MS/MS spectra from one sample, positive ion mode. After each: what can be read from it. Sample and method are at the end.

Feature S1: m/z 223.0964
strong (>30%): 149.0233 [C8H5O3+ (C4H10O lost)]
medium (5-30%): 150.0266 155.9747 177.0546 [C10H9O3+ (C2H6O lost)] 177.9564 200.9724
weak (<5%): 93.0704 113.9640 119.0494 125.0710 141.9585 156.9835 159.9690 165.0570 174.9931 176.9805 178.0579 199.9964
What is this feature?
[M+H]+ of C12H14O4: Diethyl phthalate, CCOC(=O)c1ccccc1C(=O)OCC. Likely class: Benzene and substituted derivatives. Elutes at 4.4 min.
Possible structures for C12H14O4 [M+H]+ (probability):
  Diethyl phthalate, CCOC(=O)c1ccccc1C(=O)OCC (0.91)
  not listed (0.09)

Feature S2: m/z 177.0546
strong (>30%): 149.0233 [C8H5O3+ (C2H4 lost)]
medium (5-30%): 119.0493 [C8H7O+ (C2H2O2 lost)] 150.0266
weak (<5%): 88.0220 91.0546 121.0286 155.9748
Best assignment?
Ion formula C10H9O3+; adduct and structure open. May be an in-source fragment. Elutes at 4.4 min.

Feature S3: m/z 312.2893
strong (>30%): 152.1433 [C10H18N+] 182.1538 [C11H20NO+]
medium (5-30%): 98.0968 [C6H12N+] 124.1137 153.1468 183.1572 278.2838 294.2794 [C19H36NO+ (H2O lost)]
weak (<5%): 81.0704 93.0703 95.0860 [C7H11+] 96.0822 99.1013 109.1013 110.0968 [C7H12N+] 121.1028 277.2167 295.2265
What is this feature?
Ion formula C19H38NO2+; adduct and structure open. Elutes at 4.4 min.

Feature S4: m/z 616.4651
strong (>30%): 117.0912 [C6H13O2+] 175.1353 [C12H17N+•]
medium (5-30%): 89.0608 [C4H9O2+] 115.0771 140.0695 233.1781 [C15H23NO+•] 447.3533 557.1722
weak (<5%): 79.1051 87.0452 118.0957 291.2214 365.1049 448.3566
Best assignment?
Ion formula C30H66NO11+; adduct and structure open. Likely class: Organooxygen compounds. Elutes at 4.5 min.

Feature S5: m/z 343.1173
strong (>30%): 343.1173 [C19H19O6+ (precursor)]
medium (5-30%): 257.0804 282.0882 [C17H14O4+•] 310.0830 [C18H14O5+•] 327.0862 [C18H15O6+ (CH4 lost)] 328.0933 [C18H16O6+•]
weak (<5%): 163.0388 167.0337 229.0858 254.0936 283.0915 285.0750 [C16H13O5+ (C3H6O lost)] 297.0751 [C17H13O5+ (C2H6O lost)] 299.0905 [C17H15O5+ (C2H4O lost)] 309.0757 [C18H13O5+ (CH6O lost)] 311.0866 314.0785 329.0966
What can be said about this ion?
Level 3: C19H18O6 | [M+H]+ | Tetramethylkaempferol or isomer | COc1ccc(-c2oc3cc(OC)cc(OC)c3c(=O)c2OC)cc1 Could also be zapotin (COc1cccc(OC)c1-c1cc(=O)c2c(OC)c(OC)ccc2o1). Class: Phenylpropanoids and polyketides / Flavonoids. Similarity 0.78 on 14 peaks. Elutes at 4.5 min.

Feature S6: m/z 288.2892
strong (>30%): 288.2892 [C17H38NO2+ (precursor)]
medium (5-30%): 88.0762 90.9771 106.0866
weak (<5%): 81.0706 85.1017 [C6H13+] 107.0912 124.0885 165.1133 166.0975 220.9344 227.2003 242.2150 242.2518 266.9264 267.0584 270.2835
What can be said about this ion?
Ion formula C17H38NO2+; adduct and structure open. Elutes at 4.5 min.

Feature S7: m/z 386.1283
strong (>30%): 229.1081 [C12H13N4O+] 386.1277 [C18H20N5O3S+ (precursor)]
medium (5-30%): 156.0112 [C6H6NO2S+] 230.1154 [C12H14N4O+•] 231.1237 [C12H15N4O+]
weak (<5%): 106.0666 108.0446 [C6H6NO+] 133.0660 157.0494 202.0990 215.0966 [C8H15N4OS+] 229.0877 232.1304 245.1053 293.0749 [C17H13N2OS+ (CH7N3O2 lost)] 305.1318 311.0810 320.1515
Annotation?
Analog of Sulfapyrazole (Cc1cc(NS(=O)(=O)c2ccc(N)cc2)n(-c2ccccc2)n1); mass difference +57.0215, +C2H3NO. So [M+H]+ of C18H19N5O3S. Treat the relationship as a lead only. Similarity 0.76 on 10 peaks. Elutes at 4.5 min.

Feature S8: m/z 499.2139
strong (>30%): 309.1303 [C14H22NaO6+] 499.2145 [C22H36NaO11+ (precursor)]
medium (5-30%): 140.0699 195.0628 [C8H12NaO4+] 213.0732 [C8H14NaO5+] 223.0941 [C10H16NaO4+] 281.1041 [C14H17O6+] 299.1097 [C12H20NaO7+] 310.1385 385.1525 395.1693
weak (<5%): 95.0865 [C7H11+] 107.0866 [C8H11+] 133.1026 145.1017 [C11H13+] 275.2038 300.1173 396.1758
What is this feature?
Likely formula C22H36O11 ([M+Na]+, ion C22H36NaO11+). Likely class: Carboxylic acids and derivatives. Elutes at 4.5 min.
Possible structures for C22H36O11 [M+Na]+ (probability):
  CCOC(=O)CC(C)OC(=O)CC(C)OC(=O)CC(C)OC(=O)CC(C)OC(=O)CC(C)O (in silico) (0.20)
  not listed (0.80)

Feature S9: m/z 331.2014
strong (>30%): 122.0966 [C8H12N+] 188.1069 [C12H14NO+] 233.1283 [C13H17N2O2+ (C6H10O lost)]
medium (5-30%): 84.0449 [C4H6NO+] 99.0808 [C6H11O+] 105.0702 [C8H9+] 149.0596 [C9H9O2+] 189.1105 205.1335 [C12H17N2O+] 234.1117 [C13H16NO3+ (C6H11N lost)] 234.1318 285.0755 331.1988 [C19H27N2O3+ (precursor)]
weak (<5%): 98.9846 123.1001 187.1231 [C12H15N2+] 313.1898 316.0576
What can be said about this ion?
Likely formula C19H26N2O3 ([M+H]+, ion C19H27N2O3+). Elutes at 4.6 min.

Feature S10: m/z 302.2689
strong (>30%): 116.0708 [C5H10NO2+] 302.2685 [C17H36NO3+ (precursor)]
medium (5-30%): 95.0869 102.0553 [C4H8NO2+] 109.1026 131.0874 256.2635 [C16H34NO+ (CH2O2 lost)] 285.0924 285.1893 286.0868 287.0864
weak (<5%): 81.0709 [C6H9+] 121.1027 122.0826 132.0905 224.2390 [C15H30N+ (C2H6O3 lost)] 256.1814 280.1058
What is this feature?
Ion formula C17H36NO3+; adduct and structure open. Elutes at 4.8 min.
Possible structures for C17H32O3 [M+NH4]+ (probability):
  2-tetradecyloxirane-2-carboxylic acid, CCCCCCCCCCCCCCC1(C(=O)O)CO1 (0.19)
  not listed (0.81)

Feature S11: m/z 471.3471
strong (>30%): 147.1167 [C11H15+] 187.1481 [C14H19+] 201.1637 [C15H21+] 205.1586 [C14H21O+] 407.3306 [C29H43O+ (CH2O2 + H2O lost)]
medium (5-30%): 95.0859 [C7H11+] 107.0859 [C8H11+] 119.0857 [C9H11+] 121.1013 [C9H13+] 133.1012 [C10H13+] 135.1168 [C10H15+] 145.1011 [C11H13+] 159.1167 [C12H15+] 175.1481 [C13H19+] 177.1637 [C13H21+] 189.1637 [C14H21+] 202.1671 206.1620
Best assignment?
Ion formula C30H47O4+; adduct and structure open. Likely class: Prenol lipids. Elutes at 4.8 min.
Possible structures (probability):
  euscaphic acid, CC1CCC2(C(=O)O)CCC3(C)C(=CCC4C5(C)CC(O)C(O)C(C)(C)C5CCC43C)C2C1(C)O as [M+H-H2O]+ (0.30)
  Goreishic acid I, CC1=C2C3=CCC4C5(C)CC(O)C(O)C(C)(C)C5CCC4(C)C3(C)CCC2(C(=O)O)CCC1C as [M+H]+ (0.04)
  3-Oxopomolic acid, CC1CCC2(C(=O)O)CCC3(C)C(=CCC4C5(C)CCC(=O)C(C)(C)C5CCC43C)C2C1(C)O as [M+H]+ (0.03)
  not listed (0.63)

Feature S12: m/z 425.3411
strong (>30%): 95.0860 [C7H11+] 107.0859 [C8H11+] 109.1015 [C8H13+] 119.0857 [C9H11+] 121.1014 [C9H13+] 133.1013 [C10H13+] 145.1011 [C11H13+] 147.1169 [C11H15+] 149.1325 [C11H17+] 163.1480 [C12H19+] 175.1481 [C13H19+] 177.1664 187.1481 [C14H19+] 189.1637 [C14H21+] 201.1637 [C15H21+] 203.1794 [C15H23+] 205.1586 [C14H21O+] 425.3420 [C29H45O2+ (precursor)]
What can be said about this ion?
Ion formula C29H45O2+; adduct and structure open. Likely class: Prenol lipids. Elutes at 4.8 min.

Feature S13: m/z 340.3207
strong (>30%): 98.0968 [C6H12N+] 210.1851 [C13H24NO+] 322.3100 [C21H40NO+ (H2O lost)] 340.3208 [C21H42NO2+ (precursor)]
medium (5-30%): 81.0704 [C6H9+] 93.0702 [C7H9+] 95.0860 [C7H11+] 124.1122 [C8H14N+] 166.1589 [C11H20N+] 180.1745 [C12H22N+] 211.1885 306.3150 323.3135
weak (<5%): 79.0548 107.0858 [C8H11+] 121.1013 181.1779 307.3179
What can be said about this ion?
Likely formula C21H41NO2 ([M+H]+, ion C21H42NO2+). Elutes at 4.8 min.

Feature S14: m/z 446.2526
strong (>30%): 119.0857 [C9H11+] 135.0804 [C9H11O+]
medium (5-30%): 107.0859 [C8H11+] 120.0890 415.2109 [C24H31O6+ (CH5N lost)]
weak (<5%): 81.0348 83.0505 85.0290 91.0554 111.0443 129.0546 133.0649 136.0837 147.0653 281.1386 [C15H21O5+] 416.2145
Which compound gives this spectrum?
Likely formula C25H32O6 ([M+NH4]+, ion C25H36NO6+). Elutes at 4.8 min.
Possible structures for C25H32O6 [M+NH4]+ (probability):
  Cc1ccc(C2OC(C(O)CO)C3OC(c4ccc(C)c(C)c4)OC(C)C3O2)cc1C (0.13)
  Cc1ccc(C2OC3COC(c4ccc(C(C)C)cc4)OC3C(C(O)CO)O2)cc1C (0.09)
  Cc1ccc(C2OCC3OC(c4ccc(C(C)C)cc4)OC(C(O)CO)C3O2)cc1C (0.05)
  not listed (0.73)

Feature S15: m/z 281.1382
strong (>30%): 107.0859 [C8H11+] 135.0805 [C9H11O+]
medium (5-30%): 81.0705 [C6H9+] 83.0497 [C5H7O+] 85.0289 [C4H5O2+] 91.0404 95.0860 [C7H11+] 99.0456 109.1027 111.0456 119.0857 [C9H11+] 129.0549 [C6H9O3+] 133.0646 [C9H9O+] 136.0837 147.0654 [C6H11O4+] 263.0879 264.0823
weak (<5%): 81.0348
What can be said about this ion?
Ion formula C15H21O5+; adduct and structure open. Elutes at 4.9 min.
Possible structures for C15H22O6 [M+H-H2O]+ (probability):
  Cc1ccc(C2OC(CO)C(O)C(C(O)CO)O2)cc1C (0.09)
  Cc1ccc(C2OCC(O)C(C(O)C(O)CO)O2)c(C)c1 (0.05)
  not listed (0.86)

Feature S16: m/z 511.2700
strong (>30%): 177.1273 [C12H17O+] 231.1377 [C15H19O2+] 245.1170 [C15H17O3+] 249.1482 [C15H21O3+]
medium (5-30%): 111.0807 [C7H11O+] 157.1010 [C12H13+] 171.1167 [C13H15+] 178.1305 185.1323 [C14H17+] 189.1273 [C13H17O+] 199.1115 [C14H15O+] 203.1429 [C14H19O+] 213.1272 [C15H17O+] 217.1221 [C14H17O2+] 227.1063 [C15H15O2+] 232.1411 250.1517 493.2574 [C30H37O6+ (H2O lost)]
What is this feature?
Likely formula C30H38O7 ([M+H]+, ion C30H39O7+). Likely class: Prenol lipids. Elutes at 5.1 min.

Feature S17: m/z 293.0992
strong (>30%): 276.0964 [C19H16S+•] 293.0989 [C19H17OS+ (precursor)]
medium (5-30%): 277.0996
weak (<5%): 81.0705 93.0703 95.0860 109.1014 121.1012 149.0960 246.1041 247.2057 261.0726 275.2001 278.0947
Identity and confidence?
Formula only (level 4): ion C19H17OS+; adduct uncertain. Elutes at 5.2 min.

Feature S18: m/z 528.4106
strong (>30%): 89.0602 [C4H9O2+] 133.0859 [C6H13O3+]
medium (5-30%): 85.1017 [C6H13+] 117.0912 [C6H13O2+] 177.1119 [C8H17O4+] 185.1322 [C14H17+] 187.1480 [C14H19+] 209.0475 215.1429 [C15H19O+] 217.1217 [C14H17O2+] 229.2164 [C14H29O2+] 231.1375 [C15H19O2+] 233.1150 245.1167 291.1567 371.2255 511.3875 [C26H55O9+ (NH3 lost)] 512.3913
Which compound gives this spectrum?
Likely formula C26H54O9 ([M+NH4]+, ion C26H58NO9+). Likely class: Organooxygen compounds. Elutes at 5.2 min.
Possible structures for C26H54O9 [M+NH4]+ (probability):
  CCCCCCCCCCOCCOCCOCCOCCOCCOCCOCCOCCO (0.46)
  CC(C)CCCCCCCOCCOCCOCCOCCOCCOCCOCCOCCO (0.05)
  not listed (0.49)

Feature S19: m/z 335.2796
strong (>30%): 89.0602 133.0859
medium (5-30%): 81.0704 [C6H9+] 83.0860 [C6H11+] 85.1017 [C6H13+] 90.0635 95.0860 [C7H11+] 107.0705 [C4H11O3+] 109.1014 [C8H13+] 123.1170 [C9H15+] 127.0388 137.1322 [C10H17+] 149.0709 151.0966 [C6H15O4+] 177.1120 195.1223 [C8H19O5+] 301.2153 319.2260
What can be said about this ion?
Likely formula C18H38O5 ([M+H]+, ion C18H39O5+). Likely class: Organooxygen compounds. Elutes at 5.2 min.
Possible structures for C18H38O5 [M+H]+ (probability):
  2-[2-[2-(2-decoxyethoxy)ethoxy]ethoxy]ethanol, CCCCCCCCCCOCCOCCOCCOCCO (0.30)
  2-[2-[2-[2-(3-methylnonoxy)ethoxy]ethoxy]ethoxy]ethanol, CCCCCCC(C)CCOCCOCCOCCOCCO (0.07)
  2-[2-[2-[2-(8-methylnonoxy)ethoxy]ethoxy]ethoxy]ethanol, CC(C)CCCCCCCOCCOCCOCCOCCO (0.06)
  2-[2-[2-[2-(7-methylnonoxy)ethoxy]ethoxy]ethoxy]ethanol, CCC(C)CCCCCCOCCOCCOCCOCCO (0.03)
  not listed (0.54)

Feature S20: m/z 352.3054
strong (>30%): 89.0602 133.0859 195.1225 [C8H19O5+] 335.2787 [C18H39O5+ (NH3 lost)]
medium (5-30%): 81.0704 [C6H9+] 83.0860 [C6H11+] 85.1017 [C6H13+] 95.0859 [C7H11+] 107.0857 [C8H11+] 109.1014 [C8H13+] 121.1012 [C9H13+] 153.1271 [C10H17O+] 169.1584 [C11H21O+] 183.1379 [C11H19O2+] 230.1398 251.2364 [C17H31O+] 279.2313 336.2827
Identity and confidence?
Likely formula C18H38O5 ([M+NH4]+, ion C18H42NO5+). Likely class: Organooxygen compounds. Elutes at 5.2 min.
Possible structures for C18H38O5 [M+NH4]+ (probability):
  2-[2-[2-(2-decoxyethoxy)ethoxy]ethoxy]ethanol, CCCCCCCCCCOCCOCCOCCOCCO (0.43)
  2-[2-[2-[2-(8-methylnonoxy)ethoxy]ethoxy]ethoxy]ethanol, CC(C)CCCCCCCOCCOCCOCCOCCO (0.06)
  not listed (0.51)

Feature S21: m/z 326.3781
strong (>30%): 326.3777 [C22H48N+ (precursor)]
medium (5-30%): 102.1280 [C6H16N+] 214.2527 [C14H32N+]
weak (<5%): 81.0705 83.0859 85.1018 95.0163 95.0859 97.1016 109.1014 121.1012 133.1009 151.0864 212.2382 215.2564 310.2738 312.1138
Annotation?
Ion formula C22H48N+; adduct and structure open. Likely class: Organonitrogen compounds. Elutes at 5.3 min.

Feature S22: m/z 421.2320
strong (>30%): 146.9816 [C2H5NaO4P+] 421.2321 [C18H39NaO7P+ (precursor)]
medium (5-30%): 203.0441 [C6H13NaO4P+] 221.0546 [C6H15NaO5P+] 245.0572 321.1435 [C12H27NaO6P+]
weak (<5%): 81.0705 [C6H9+] 93.0712 95.0860 [C7H11+] 105.0714 107.0859 [C8H11+] 109.1015 [C8H13+] 121.1029 133.1031 183.0443 187.1505 322.1472 377.2304
What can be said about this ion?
Likely formula C18H39O7P ([M+Na]+, ion C18H39NaO7P+). Likely class: Organic phosphoric acids and derivatives. Elutes at 5.3 min.

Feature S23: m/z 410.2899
strong (>30%): 84.0449 [C4H6NO+] 89.0602 102.0553 [C4H8NO2+] 130.0500 [C5H8NO3+] 133.0858 148.0603 [C5H10NO4+]
medium (5-30%): 81.0704 [C6H9+] 85.1017 [C6H13+] 95.0860 [C7H11+] 107.0860 [C8H11+] 109.1027 121.1028 123.1185 133.1028 239.1487 365.2961 371.1632 393.3286
What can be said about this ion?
Likely formula C23H39NO5 ([M+H]+, ion C23H40NO5+). Likely class: Carboxylic acids and derivatives. Elutes at 5.3 min.

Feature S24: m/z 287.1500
strong (>30%): 180.0807 [C13H10N+] 181.0880 [C13H11N+•]
medium (5-30%): 182.0920 198.1150 [C13H14N2+•] 287.1540 [C15H19N4O2+ (precursor)]
weak (<5%): 124.0869 166.0975 168.0808 183.1047 195.0914 [C13H11N2+ (C2H8N2O2 lost)] 197.1074
Annotation?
Best formula C15H18N4O2 as [M+H]+; not identified further. Elutes at 5.4 min.

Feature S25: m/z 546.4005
strong (>30%): 89.0602 121.0649 [C8H9O+] 133.0859 291.2313 [C19H31O2+]
medium (5-30%): 85.1017 [C6H13+] 87.0445 [C4H7O2+] 147.0804 [C10H11O+] 149.0961 [C10H13O+] 165.0909 [C10H13O2+] 177.1121 209.0478 209.1171 [C12H17O3+] 247.2054 [C17H27O+] 292.2349 335.2575 403.2325 [C20H35O8+] 529.3727 [C29H53O8+ (NH3 lost)] 530.3774
What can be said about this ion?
Ion formula C29H56NO8+; adduct and structure open. Likely class: Benzene and substituted derivatives. Elutes at 5.4 min.

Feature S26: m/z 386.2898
strong (>30%): 84.0449 [C4H6NO+] 130.0499 [C5H8NO3+] 148.0603 [C5H10NO4+]
medium (5-30%): 95.0859 [C7H11+] 102.0553 [C4H8NO2+] 131.0535 149.0639
weak (<5%): 81.0704 [C6H9+] 83.0860 [C6H11+] 85.0481 85.1017 [C6H13+] 97.1016 [C7H13+] 103.0585 109.1014 [C8H13+] 123.1169 [C9H15+] 239.2365 [C16H31O+] 345.2374 386.2919 [C21H40NO5+ (precursor)]
What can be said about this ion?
Level 2: C21H39NO5 | [M+H]+ | CCCCCCCCCCCCCCCC(=O)NC(CCC(=O)O)C(=O)O Branching and double-bond position are not determined by this spectrum. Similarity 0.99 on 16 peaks. Elutes at 5.4 min.

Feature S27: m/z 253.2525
strong (>30%): 81.0704 [C6H9+] 83.0861 [C6H11+] 95.0859 [C7H11+] 97.1015 [C7H13+] 109.1015 [C8H13+] 121.1013 [C9H13+] 123.1169 [C9H15+] 135.1168 [C10H15+] 149.1325 173.1325 213.0367 219.2106 [C16H27+ (CH6O lost)] 237.2211 [C16H29O+ (CH4 lost)]
medium (5-30%): 85.1017 [C6H13+] 107.0858 [C8H11+] 111.1171 [C8H15+] 127.1118 [C8H15O+] 253.2563
What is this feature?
Ion formula C17H33O+; adduct and structure open. Elutes at 5.4 min.
Possible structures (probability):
  Methyl hexadecanoate, CCCCCCCCCCCCCCCC(=O)OC as [M+H-H2O]+ (0.06)
  FA 17:0, CCCCCCCCCCCCCCCCC(=O)O as [M+H-H2O]+ (0.06)
  heptadec-10-en-2-one, CCCCCCC=CCCCCCCCC(C)=O as [M+H]+ (0.05)
  4-hydroxyheptadecan-6-one, CCCCCCCCCCCC(=O)CC(O)CCC as [M+H-H2O]+ (0.04)
  not listed (0.79)

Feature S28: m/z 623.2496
strong (>30%): 545.2183 [C33H29N4O4+ (C2H6O3 lost)] 605.2387 [C35H33N4O6+ (H2O lost)] 623.2495 [C35H35N4O7+ (precursor)]
medium (5-30%): 499.2126 500.2218 501.2325 517.2233 518.2277 529.2232 535.2355 [C32H31N4O4+ (C3H4O3 lost)] 546.2215 547.2282 567.1915 [C31H27N4O7+ (C4H8 lost)] 573.2125 [C34H29N4O5+ (CH6O2 lost)] 574.2142 577.2432 [C34H33N4O5+ (CH2O2 lost)] 606.2426 607.2532
Which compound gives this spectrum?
Likely formula C35H34N4O7 ([M+H]+, ion C35H35N4O7+). Likely class: Tetrapyrroles and derivatives. Elutes at 5.5 min.

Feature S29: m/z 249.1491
strong (>30%): 111.0807 [C7H11O+] 231.1377 [C15H19O2+ (H2O lost)] 249.1482 [C15H21O3+ (precursor)]
medium (5-30%): 81.0704 [C6H9+] 93.0702 [C7H9+] 95.0859 [C7H11+] 123.0806 [C8H11O+] 124.0870 125.0906 131.0856 [C10H11+] 157.1009 [C12H13+ (C3H8O3 lost)] 159.1167 [C12H15+ (C3H6O3 lost)] 177.0910 [C11H13O2+ (C4H8O lost)] 177.1271 [C12H17O+ (C3H4O2 lost)] 185.1323 [C14H17+ (CH2O2 + H2O lost)] 203.1428 [C14H19O+ (CH2O2 lost)] 213.1272 [C15H17O+ (2 H2O lost)] 232.1409
Annotation?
Likely formula C15H20O3 ([M+H]+, ion C15H21O3+). Likely class: Prenol lipids. Elutes at 5.5 min.
Possible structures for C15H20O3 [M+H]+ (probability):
  Pterodonoic acid, C=C(C(=O)O)C1CCC2(C)CCC(=O)C(C)=C2C1 (0.22)
  Rupestonic acid, C=C(C(=O)O)C1CCC(C)C2CC(=O)C(C)=C2C1 (0.14)
  2-oxoeremophila-1(10),11(13)-dien-12-oic acid, C=C(C(=O)O)C1CCC2=CC(=O)CC(C)C2(C)C1 (0.03)
  not listed (0.61)

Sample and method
Study organism: Homo sapiens
Mass spectrometer: Q Exactive
Preparation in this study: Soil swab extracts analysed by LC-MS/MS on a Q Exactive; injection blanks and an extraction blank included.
Health: post rupture
Time: 6 days since placement
Setting: pine forest
Material: soil beneath corpse left hip
Treatment: corpse decomposition
Title: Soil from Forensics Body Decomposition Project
Keywords: Corpse, Swab, Decomposition
